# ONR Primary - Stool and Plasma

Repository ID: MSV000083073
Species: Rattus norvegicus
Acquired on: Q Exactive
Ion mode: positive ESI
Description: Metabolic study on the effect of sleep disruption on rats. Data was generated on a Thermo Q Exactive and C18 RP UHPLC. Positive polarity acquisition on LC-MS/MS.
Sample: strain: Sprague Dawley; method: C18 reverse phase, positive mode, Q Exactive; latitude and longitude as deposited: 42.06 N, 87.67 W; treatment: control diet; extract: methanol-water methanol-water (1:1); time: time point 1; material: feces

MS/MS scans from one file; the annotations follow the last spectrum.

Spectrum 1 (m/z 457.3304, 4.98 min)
**Medium, 10-50%** 81.0704 [C6H9+]; 93.0703 [C7H9+]; 105.0701 [C8H9+]; 107.0858 [C8H11+]; 109.1014 [C8H13+]; 121.1012 [C9H13+]; 133.1012 [C10H13+]; 135.1168 [C10H15+]; 145.1010 [C11H13+]; 147.1167 [C11H15+]; 149.1326 [C11H17+]; 159.1166 [C12H15+]; 161.1324 [C12H17+]; 163.1479 [C12H19+]; 171.1168 [C13H15+]; 185.1326 [C14H17+]; 191.1426 [C13H19O+]; 193.1585 [C13H21O+]; 199.1477 [C15H19+]; 205.1586 [C14H21O+]; 219.1381 [C14H19O2+]; 227.1793 [C17H23+]; 259.1690 [C17H23O2+]; 273.1846 [C18H25O2+]; 393.3148 [C28H41O+ loss of CH2O2 + H2O]; 421.3099 [C29H41O2+ loss of 2 H2O]; 457.3310 [precursor]
**Tall, >50%** 95.0859 [C7H11+]; 119.0857 [C9H11+]; 173.1324 [C13H17+]; 175.1481 [C13H19+]; 187.1479 [C14H19+]; 189.1635 [C14H21+]; 201.1639 [C15H21+]; 233.1534 [C15H21O2+]; 439.3198 [C29H43O3+ loss of H2O]
Spectrum 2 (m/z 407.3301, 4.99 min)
**Short, <10%** 69.0706 [C5H9+]; 131.0854 [C10H11+]; 143.0858 [C11H11+]; 157.1012 [C12H13+]; 203.1791 [C15H23+]; 205.1586 [C14H21O+]; 219.1731; 241.1950 [C18H25+]; 353.2465
**Medium, 10-50%** 81.0704 [C6H9+]; 93.0703 [C7H9+]; 95.0857 [C7H11+]; 105.0702 [C8H9+]; 107.0858 [C8H11+]; 109.1014 [C8H13+]; 119.0859 [C9H11+]; 121.1013 [C9H13+]; 133.1011 [C10H13+]; 135.1168 [C10H15+]; 145.1007 [C11H13+]; 147.1169 [C11H15+]; 149.1326 [C11H17+]; 159.1166 [C12H15+]; 161.1322 [C12H17+]; 163.1474 [C12H19+]; 171.1168 [C13H15+]; 173.1324 [C13H17+]; 175.1479 [C13H19+]; 185.1323 [C14H17+]; 187.1484 [C14H19+]; 189.1636 [C14H21+]; 199.1475 [C15H19+]; 201.1636 [C15H21+]; 215.1797 [C16H23+]; 389.3217 [C29H41+ loss of H2O]
**Tall, >50%** 407.3312 [precursor]
Spectrum 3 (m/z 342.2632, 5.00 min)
**Short, <10%** 60.0817 [C3H10N+]; 81.0707 [C6H9+]; 82.0258; 83.0859 [C6H11+]; 97.1014 [C7H13+]; 109.1015 [C8H13+]; 121.1014 [C9H13+]
**Medium, 10-50%** 181.1592 [C12H21O+]; 283.1891; 342.2639 [precursor]
**Tall, >50%** 85.0289 [C4H5O2+]
Spectrum 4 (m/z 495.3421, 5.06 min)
**Short, <10%** 58.0658 [C3H8N+]; 81.0706 [C6H9+]; 126.0916 [C7H12NO+]; 145.1006 [C11H13+]; 163.8328; 192.1386 [C12H18NO+]; 211.1797; 263.0821; 281.0924; 309.0871; 478.3365
**Medium, 10-50%** 82.0657 [C5H8N+]; 100.1125 [C6H14N+]; 128.0706 [C6H10NO2+]; 128.1070 [C7H14NO+]; 130.0862 [C6H12NO2+]; 166.1590 [C11H20N+]; 210.1493 [C12H20NO2+]; 320.2224 [C19H30NO3+]; 334.2365; 432.3083; 449.3372 [C26H45N2O4+ loss of CH2O2]; 477.3347 [C27H45N2O5+ loss of H2O]; 495.3400 [precursor]
**Tall, >50%** 84.0813 [C5H10N+]; 183.1857 [C11H23N2+]; 255.1700 [C13H23N2O3+]
Spectrum 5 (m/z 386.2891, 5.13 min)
**Short, <10%** 55.0549 [C4H7+]; 67.0548 [C5H7+]; 69.0706 [C5H9+]; 72.0814 [C4H10N+]; 97.1015 [C7H13+]; 123.1172 [C9H15+]; 144.1019 [C7H14NO2+]; 145.0494 [C6H9O4+]; 229.1084 [C11H17O5+]; 231.1243; 327.2169 [C18H31O5+ loss of C3H9N]
**Medium, 10-50%** 60.0815 [C3H10N+]; 81.0704 [C6H9+]; 83.0861 [C6H11+]; 85.0289 [C4H5O2+]; 165.1637 [C12H21+]; 183.1743 [C12H23O+]
**Tall, >50%** 95.0859 [C7H11+]; 109.1014 [C8H13+]; 386.2898 [precursor]
Spectrum 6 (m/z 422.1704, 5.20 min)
**Short, <10%** 67.0549 [C5H7+]; 72.0815 [C4H10N+]; 81.0705 [C6H9+]; 93.0704 [C7H9+]; 105.0702 [C8H9+]; 109.1013 [C8H13+]; 119.0860 [C9H11+]; 121.1015 [C9H13+]; 131.1180 [C6H15N2O+]; 133.1016 [C10H13+]; 135.1171 [C10H15+]; 147.1166 [C11H15+]; 157.1007 [C12H13+]; 159.1170 [C12H15+]; 161.1323 [C12H17+]; 171.1167 [C13H15+]; 175.1485 [C13H19+]; 185.1325 [C14H17+]; 187.1476 [C14H19+]; 201.1636; 255.1734; 264.0838; 282.0961; 310.0899; 404.2975
**Medium, 10-50%** 95.0860 [C7H11+]; 107.0859 [C8H11+]; 114.0917 [C6H12NO+]; 145.1012 [C11H13+]; 173.1325 [C13H17+]; 376.1641; 403.2975; 422.1707 [precursor]
**Tall, >50%** 263.0812 [C16H11N2O2+]; 281.0922 [C16H13N2O3+]; 309.0865 [C17H13N2O4+]
Spectrum 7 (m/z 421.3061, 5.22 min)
**Short, <10%** 69.0706 [C5H9+]; 121.1013 [C9H13+]; 131.0853 [C10H11+]; 133.1017 [C10H13+]; 145.1016 [C11H13+]; 147.1165 [C11H15+]; 171.1163 [C13H15+]; 253.1550 [C13H21N2O3+]; 361.2835; 404.2997
**Medium, 10-50%** 67.0549 [C5H7+]; 70.0658 [C4H8N+]; 72.0814 [C4H10N+]; 81.0703 [C6H9+]; 95.0861 [C7H11+]; 105.0702 [C8H9+]; 107.0859 [C8H11+]; 109.1013 [C8H13+]; 112.0758 [C6H10NO+]; 119.0857 [C9H11+]; 131.1179 [C6H15N2O+]; 147.0803 [C10H11O+]; 157.1001; 159.1166 [C12H15+]; 201.1634 [C15H21+]; 227.1791 [C17H23+]; 245.1902 [C17H25O+]; 255.1743; 263.0805; 273.1847 [C18H25O2+]; 281.0915; 309.0876; 344.2585 [C22H34NO2+ loss of C2H7NO2]; 421.3015
**Tall, >50%** 114.0917 [C6H12NO+]; 403.2958 [C24H39N2O3+ loss of H2O]
Spectrum 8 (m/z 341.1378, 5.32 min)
**Short, <10%** 107.0494 [C7H7O+]; 147.0439 [C9H7O2+]; 191.0334 [C10H7O4+]; 221.0811 [C12H13O4+]; 322.2624
**Medium, 10-50%** 341.1376 [precursor]
**Tall, >50%** 165.0180 [C8H5O4+]; 183.0286 [C8H7O5+]; 285.0755 [C16H13O5+ loss of C4H8]
Spectrum 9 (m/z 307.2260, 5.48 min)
**Short, <10%** 55.0549 [C4H7+]; 69.0705 [C5H9+]; 105.0703 [C8H9+]; 111.0812 [C7H11O+]; 123.0801 [C8H11O+]; 135.1166 [C10H15+]; 137.0962 [C9H13O+]; 149.1321 [C11H17+]; 161.0958; 161.1321 [C12H17+]; 165.8810; 211.1483; 247.2092; 249.1831
**Medium, 10-50%** 67.0550 [C5H7+]; 79.0548 [C6H7+]; 81.0705 [C6H9+]; 83.0862 [C6H11+]; 91.0543 [C7H7+]; 93.0702 [C7H9+]; 95.0859 [C7H11+]; 107.0858 [C8H11+]; 119.0859 [C9H11+]; 121.1013 [C9H13+]; 131.0853 [C10H11+]; 133.1015 [C10H13+]; 135.0808 [C9H11O+]; 145.1011 [C11H13+]; 147.1164 [C11H15+]; 149.0958 [C10H13O+]; 151.1117 [C10H15O+]; 159.1172 [C12H15+]; 163.1107; 257.1909 [C18H25O+ loss of CH6O2]; 307.2260 [precursor]
**Tall, >50%** 275.2008 [C18H27O2+ loss of CH4O]
Spectrum 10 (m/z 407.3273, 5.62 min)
**Short, <10%** 145.1007 [C11H13+]; 147.1134 [C6H15N2O2+]; 344.2950 [C23H38NO+ loss of CH5NO2]
**Medium, 10-50%** 130.0863 [C6H12NO2+]; 407.3274 [precursor]
**Tall, >50%** 84.0813 [C5H10N+]
Spectrum 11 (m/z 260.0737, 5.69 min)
**Short, <10%** 228.0477 [C13H10NOS+ loss of CH4O]; 246.0531
**Tall, >50%** 245.0501 [C13H11NO2S+•]; 260.0736 [precursor]
Spectrum 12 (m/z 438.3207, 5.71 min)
**Short, <10%** 57.0706 [C4H9+]; 79.0548 [C6H7+]; 83.0858 [C6H11+]; 105.0703 [C8H9+]; 137.0948; 140.0341 [C6H6NO3+]; 144.1017 [C7H14NO2+]; 163.1098; 171.1176 [C13H15+]; 175.1489 [C13H19+]; 207.1342; 213.0756 [C10H13O5+]
**Medium, 10-50%** 60.0815 [C3H10N+]; 67.0549 [C5H7+]; 69.0705 [C5H9+]; 71.0498 [C4H7O+]; 81.0704 [C6H9+]; 85.0289 [C4H5O2+]; 91.0548 [C7H7+]; 93.0702 [C7H9+]; 95.0860 [C7H11+]; 107.0856 [C8H11+]; 109.1013 [C8H13+]; 119.0859 [C9H11+]; 121.1013 [C9H13+]; 123.1170 [C9H15+]; 133.1011 [C10H13+]; 135.1168 [C10H15+]; 147.1167 [C11H15+]; 161.1324 [C12H17+]; 217.1948 [C16H25+]
**Tall, >50%** 438.3216 [precursor]
Spectrum 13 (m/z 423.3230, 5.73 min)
**Short, <10%** 67.0549 [C5H7+]; 107.0862 [C8H11+]; 109.1014 [C8H13+]; 121.1011 [C9H13+]; 133.1009 [C10H13+]; 144.1021 [C7H14NO2+]; 145.1022 [C11H13+]; 147.1166 [C11H15+]; 149.1328 [C11H17+]; 161.1322 [C12H17+]; 175.1484 [C13H19+]; 213.1625; 319.9510; 385.0684; 423.3229 [precursor]
**Medium, 10-50%** 81.0704 [C6H9+]; 95.0860 [C7H11+]; 149.0961 [C10H13O+]; 405.3113 [C24H41N2O3+ loss of H2O]
**Tall, >50%** 84.0813 [C5H10N+]
Spectrum 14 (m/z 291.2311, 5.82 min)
**Short, <10%** 56.9655; 69.0707 [C5H9+]; 109.1016 [C8H13+]; 122.1047; 123.0443 [C7H7O2+]; 133.1009 [C10H13+]; 145.1010 [C11H13+]; 163.1119 [C11H15O+]; 163.1482 [C12H19+]; 177.1266; 250.1570; 259.2061 [C18H27O+ loss of CH4O]
**Medium, 10-50%** 67.0548 [C5H7+]; 79.0546 [C6H7+]; 81.0704 [C6H9+]; 93.0704 [C7H9+]; 95.0861 [C7H11+]; 107.0860 [C8H11+]; 149.1319 [C11H17+]
**Tall, >50%** 121.1013 [C9H13+]; 135.1168 [C10H15+]; 291.2318 [precursor]
Spectrum 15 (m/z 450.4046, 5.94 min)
**Short, <10%** 72.0814 [C4H10N+]; 105.0700 [C8H9+]; 147.1187; 171.1488 [C9H19N2O+]; 188.1757 [C9H22N3O+]; 334.3102 [C22H40NO+]; 378.0654; 433.3812
**Medium, 10-50%** 320.2948 [C21H38NO+]
**Tall, >50%** 100.0761 [C5H10NO+]; 450.4048 [precursor]
Spectrum 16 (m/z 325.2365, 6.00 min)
**Medium, 10-50%** 62.0608; 67.0549 [C5H7+]; 69.0704 [C5H9+]; 79.0548 [C6H7+]; 83.0863 [C6H11+]; 91.0547 [C7H7+]; 93.0702 [C7H9+]; 97.1015 [C7H13+]; 105.0700 [C8H9+]; 107.0859 [C8H11+]; 109.1014 [C8H13+]; 119.0859 [C9H11+]; 123.1169 [C9H15+]; 125.0964 [C8H13O+]; 131.0857 [C10H11+]; 133.1015 [C10H13+]; 135.0804 [C9H11O+]; 135.1169 [C10H15+]; 137.0958 [C9H13O+]; 139.1115 [C9H15O+]; 145.1010 [C11H13+]; 147.1167 [C11H15+]; 149.0964 [C10H13O+]; 153.0908 [C9H13O2+]; 167.1066 [C10H15O2+]; 203.1278 [C10H19O4+]; 217.1439 [C11H21O4+]; 229.1954 [C17H25+ loss of C2H8O4]; 247.2056 [C17H27O+ loss of C2H6O3]; 257.1895 [C18H25O+ loss of CH8O3]; 265.2160 [C17H29O2+ loss of C2H4O2]
**Tall, >50%** 81.0704 [C6H9+]; 95.0861 [C7H11+]; 121.1013 [C9H13+]; 275.2002 [C18H27O2+ loss of CH6O2]; 293.2106 [C18H29O3+ loss of CH4O]
Spectrum 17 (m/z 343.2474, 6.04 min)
**Short, <10%** 64.9224; 104.0983; 104.9885; 107.0858 [C8H11+]; 125.0958 [C8H13O+]; 131.0857 [C10H11+]; 133.1015 [C10H13+]; 139.1120 [C9H15O+]; 144.9471; 147.1176 [C11H15+]; 149.0960 [C10H13O+]; 173.1330 [C13H17+]; 217.1436 [C11H21O4+]; 229.1944; 247.2054 [C17H27O+ loss of C2H8O4]; 257.1903 [C18H25O+ loss of CH10O4]; 294.2158
**Medium, 10-50%** 67.0550 [C5H7+]; 69.0707 [C5H9+]; 79.0546 [C6H7+]; 81.0705 [C6H9+]; 93.0704 [C7H9+]; 95.0861 [C7H11+]; 97.1016 [C7H13+]; 109.1016 [C8H13+]; 121.1014 [C9H13+]; 123.1168 [C9H15+]; 153.0911 [C9H13O2+]; 167.1066 [C10H15O2+]; 265.2159 [C17H29O2+ loss of C2H6O3]; 325.2384 [C19H33O4+ loss of H2O]
**Tall, >50%** 275.2013 [C18H27O2+ loss of CH8O3]; 293.2108 [C18H29O3+ loss of CH6O2]
Spectrum 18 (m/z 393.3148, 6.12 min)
**Short, <10%** 64.9389; 81.0704 [C6H9+]; 93.0702 [C7H9+]; 105.0695 [C8H9+]; 123.1175 [C9H15+]; 135.1165 [C10H15+]; 171.1157; 183.1175 [C14H15+]; 187.1481 [C14H19+]; 211.1473; 260.1976; 279.2099
**Medium, 10-50%** 95.0860 [C7H11+]; 107.0859 [C8H11+]; 109.1016 [C8H13+]; 119.0856 [C9H11+]; 121.1012 [C9H13+]; 133.1008 [C10H13+]; 145.1011 [C11H13+]; 147.1167 [C11H15+]; 149.1326 [C11H17+]; 157.1010 [C12H13+]; 159.1160; 161.1320 [C12H17+]; 163.1478 [C12H19+]; 173.1322 [C13H17+]; 185.1326 [C14H17+]; 253.1951 [C19H25+]; 267.2106 [C20H27+]; 293.2255; 375.3052 [C28H39+ loss of H2O]
**Tall, >50%** 393.3147 [precursor]

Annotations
1 (457.3304): The ion is C29H45O4+.
2 (407.3301): The ion is C29H43O+. Class: Prenol lipids.
3 (342.2632): [M+H]+ of CAR 12:1, C19H35NO4 (rule-based lipid annotation).
4 (495.3421): The ion is C27H47N2O6+. Class: Carboxylic acids and derivatives.
5 (386.2891): The ion is C21H40NO5+.
6 (422.1704): Ion C23H24N3O5+, likely [M+H]+ of C23H23N3O5; structure open.
7 (421.3061): Best ion formula, uncertain: C24H41N2O4+.
8 (341.1378): [M+H]+ of C20H20O5. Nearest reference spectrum 8-Prenylnaringenin, CC(C)=CCc1c(O)cc(O)c2c1OC(c1ccc(O)cc1)CC2=O; the fit is partial, so an isomer is as likely. Belongs to Flavonoids.
9 (307.2260): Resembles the [M+H-2H2O]+ spectrum of FA 18:2;O3 (m/z 293.2111); the precursor differs by +CH2. That gives C19H31O3+. Probably one more CH2 (methylated form or homolog); the site is not known. Treat the relationship as a lead only.
10 (407.3273): Ion C24H43N2O3+, likely [M+H]+ of C24H42N2O3; structure open. Class: Carboxylic acids and derivatives.
11 (260.0737): Best ion formula, uncertain: C14H14NO2S+.
12 (438.3207): Fragments are those of a acylcarnitine. Mass fits CAR 18:3;O, C25H43NO5, as [M+H]+.
13 (423.3230): The ion is best explained as C24H43N2O4+.
14 (291.2311): The ion is C19H31O2+. Class: Fatty Acyls.
15 (450.4046): Ion C27H52N3O2+, likely [M+H]+ of C27H51N3O2; structure open.
Possible structures for C27H51N3O2 [M+H]+ (probability): CCCCCC=CCC=CCCCCCCCC(=O)NCCCCNCCCNC(C)=O (in silico), p=0.14; something else, p=0.86
16 (325.2365): The ion is C19H33O4+.
17 (343.2474): Ion C19H35O5+, likely [M+H]+ of C19H34O5; structure open.
Possible structures for C19H34O5 [M+H]+ (probability): 13-Hydroxy-9-methoxy-10-oxo-11-octadecenoic acid, CCCCCC(O)C=CC(=O)C(CCCCCCCC(=O)O)OC, p=0.09; something else, p=0.91
18 (393.3148): The ion is C28H41O+.
